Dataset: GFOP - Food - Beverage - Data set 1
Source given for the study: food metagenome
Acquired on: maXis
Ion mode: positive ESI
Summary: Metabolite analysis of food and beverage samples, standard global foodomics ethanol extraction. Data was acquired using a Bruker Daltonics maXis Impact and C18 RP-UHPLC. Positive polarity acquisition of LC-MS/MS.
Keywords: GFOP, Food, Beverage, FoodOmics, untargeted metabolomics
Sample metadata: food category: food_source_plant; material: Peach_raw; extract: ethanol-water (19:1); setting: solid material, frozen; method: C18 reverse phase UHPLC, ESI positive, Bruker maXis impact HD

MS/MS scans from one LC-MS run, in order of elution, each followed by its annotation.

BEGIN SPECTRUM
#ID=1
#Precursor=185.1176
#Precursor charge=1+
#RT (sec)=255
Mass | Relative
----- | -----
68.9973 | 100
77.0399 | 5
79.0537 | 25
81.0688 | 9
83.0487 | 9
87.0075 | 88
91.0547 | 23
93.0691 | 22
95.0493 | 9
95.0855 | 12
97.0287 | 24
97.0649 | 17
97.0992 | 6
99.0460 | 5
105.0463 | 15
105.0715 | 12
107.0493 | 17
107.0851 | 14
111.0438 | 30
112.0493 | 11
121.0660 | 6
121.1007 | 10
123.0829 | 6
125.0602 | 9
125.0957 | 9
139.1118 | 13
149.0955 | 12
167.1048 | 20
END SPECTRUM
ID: The ion is C10H17O3+.
Peaks:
  149.0955: C10H13O+
  139.1118: C9H15O+
  125.0957: C8H13O+
  125.0602: C7H9O2+
  121.1007: C9H13+
  111.0438: C6H7O2+
  107.0851: C8H11+
  107.0493: C7H7O+
  97.0649: C6H9O+
  97.0287: C5H5O2+
  95.0855: C7H11+
  95.0493: C6H7O+
  93.0691: C7H9+
  91.0547: C7H7+
  87.0075: C3H3O3+
  83.0487: C5H7O+
  79.0537: C6H7+
  68.9973: C3HO2+

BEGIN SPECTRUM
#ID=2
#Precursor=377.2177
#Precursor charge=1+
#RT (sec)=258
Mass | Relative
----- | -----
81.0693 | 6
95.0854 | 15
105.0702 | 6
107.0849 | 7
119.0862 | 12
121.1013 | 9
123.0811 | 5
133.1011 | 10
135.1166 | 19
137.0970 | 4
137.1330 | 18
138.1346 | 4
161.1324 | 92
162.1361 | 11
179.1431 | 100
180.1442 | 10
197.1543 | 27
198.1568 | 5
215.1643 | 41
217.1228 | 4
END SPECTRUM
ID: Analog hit: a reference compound | CC(O)CCC1C(COC2OC(CO)C(O)C(O)C2O)CC(O)CC1(C)C | [M+H]+ | delta -16.0313 | -CH4. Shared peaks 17, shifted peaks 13. Ion C18H33O8+, neutral C18H32O8. The scaffold is a hypothesis.
Peaks:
  215.1643: C12H23O3+
  197.1543: C12H21O2+
  179.1431: C12H19O+
  161.1324: C12H17+
  137.1330: C10H17+
  135.1166: C10H15+
  133.1011: C10H13+
  123.0811: C8H11O+
  121.1013: C9H13+
  119.0862: C9H11+
  107.0849: C8H11+
  105.0702: C8H9+
  95.0854: C7H11+
  81.0693: C6H9+

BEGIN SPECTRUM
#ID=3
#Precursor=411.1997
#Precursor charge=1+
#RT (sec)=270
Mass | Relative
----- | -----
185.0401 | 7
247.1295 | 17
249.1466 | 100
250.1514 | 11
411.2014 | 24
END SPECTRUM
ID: Ion C19H32NaO8+, likely [M+Na]+ of C19H32O8; structure open.
Peaks:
  411.2014: C19H32NaO8+ (precursor)
  249.1466: C13H22NaO3+
  247.1295: C13H20NaO3+

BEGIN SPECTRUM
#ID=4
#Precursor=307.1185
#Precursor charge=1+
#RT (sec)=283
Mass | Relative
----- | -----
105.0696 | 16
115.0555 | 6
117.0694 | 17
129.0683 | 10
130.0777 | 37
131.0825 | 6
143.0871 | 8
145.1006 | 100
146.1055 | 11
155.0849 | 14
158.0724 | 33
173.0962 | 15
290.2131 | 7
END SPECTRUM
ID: Ion C16H19O6+, likely [M+H]+ of C16H18O6; structure open.
Peaks:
  173.0962: C12H13O+
  158.0724: C11H10O+•
  155.0849: C12H11+
  145.1006: C11H13+
  130.0777: C10H10+•
  117.0694: C9H9+
  105.0696: C8H9+

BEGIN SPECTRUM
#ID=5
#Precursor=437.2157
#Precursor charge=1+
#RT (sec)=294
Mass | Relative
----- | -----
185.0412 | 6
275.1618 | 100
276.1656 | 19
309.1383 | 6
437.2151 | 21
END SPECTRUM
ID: Ion C21H34NaO8+, likely [M+Na]+ of C21H34O8; structure open.
Peaks:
  437.2151: C21H34NaO8+ (precursor)
  275.1618: C15H24NaO3+
  185.0412: C6H10NaO5+

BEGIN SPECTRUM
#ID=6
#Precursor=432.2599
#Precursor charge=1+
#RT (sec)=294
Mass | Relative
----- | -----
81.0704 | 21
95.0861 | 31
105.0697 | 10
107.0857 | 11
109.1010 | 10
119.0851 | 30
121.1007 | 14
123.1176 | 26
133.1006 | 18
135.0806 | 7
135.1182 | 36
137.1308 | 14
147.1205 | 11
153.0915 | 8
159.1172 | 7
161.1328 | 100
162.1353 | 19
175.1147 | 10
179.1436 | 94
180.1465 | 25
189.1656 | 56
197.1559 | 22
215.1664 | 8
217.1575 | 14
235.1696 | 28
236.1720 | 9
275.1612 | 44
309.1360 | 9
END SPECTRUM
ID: The ion is C21H38NO8+.
Peaks:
  235.1696: C15H23O2+
  179.1436: C12H19O+
  161.1328: C12H17+
  159.1172: C12H15+
  153.0915: C9H13O2+
  135.0806: C9H11O+
  133.1006: C10H13+
  123.1176: C9H15+
  121.1007: C9H13+
  119.0851: C9H11+
  109.1010: C8H13+
  107.0857: C8H11+
  105.0697: C8H9+
  95.0861: C7H11+
  81.0704: C6H9+

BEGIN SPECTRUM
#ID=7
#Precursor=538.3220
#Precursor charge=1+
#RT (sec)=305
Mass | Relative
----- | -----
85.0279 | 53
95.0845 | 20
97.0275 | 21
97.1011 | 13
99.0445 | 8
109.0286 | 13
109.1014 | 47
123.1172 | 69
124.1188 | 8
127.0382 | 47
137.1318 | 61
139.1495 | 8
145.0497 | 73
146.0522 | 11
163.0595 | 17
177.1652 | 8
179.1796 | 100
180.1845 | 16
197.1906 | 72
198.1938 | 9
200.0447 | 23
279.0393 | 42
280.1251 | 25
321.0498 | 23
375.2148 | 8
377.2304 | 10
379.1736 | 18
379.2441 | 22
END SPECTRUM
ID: Ion C25H48NO11+, likely [M+NH4]+ of C25H44O11; structure open.
Peaks:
  377.2304: C22H33O5+
  375.2148: C22H31O5+
  280.1251: C22H16+•
  197.1906: C13H25O+
  179.1796: C13H23+
  163.0595: C6H11O5+
  145.0497: C6H9O4+
  137.1318: C10H17+
  127.0382: C6H7O3+
  123.1172: C9H15+
  109.1014: C8H13+
  109.0286: C6H5O2+
  99.0445: C5H7O2+
  97.1011: C7H13+
  97.0275: C5H5O2+
  95.0845: C7H11+
  85.0279: C4H5O2+

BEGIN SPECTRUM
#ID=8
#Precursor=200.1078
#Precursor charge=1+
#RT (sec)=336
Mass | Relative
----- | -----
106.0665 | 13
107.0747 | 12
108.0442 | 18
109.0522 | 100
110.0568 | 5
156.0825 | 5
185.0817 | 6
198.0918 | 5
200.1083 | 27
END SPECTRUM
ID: Ion C13H14NO+, likely [M+H]+ of C13H13NO; structure open. Likely class: Benzene and substituted derivatives.
Peaks:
  200.1083: C13H14NO+ (precursor)
  109.0522: C6H7NO+•
  108.0442: C6H6NO+
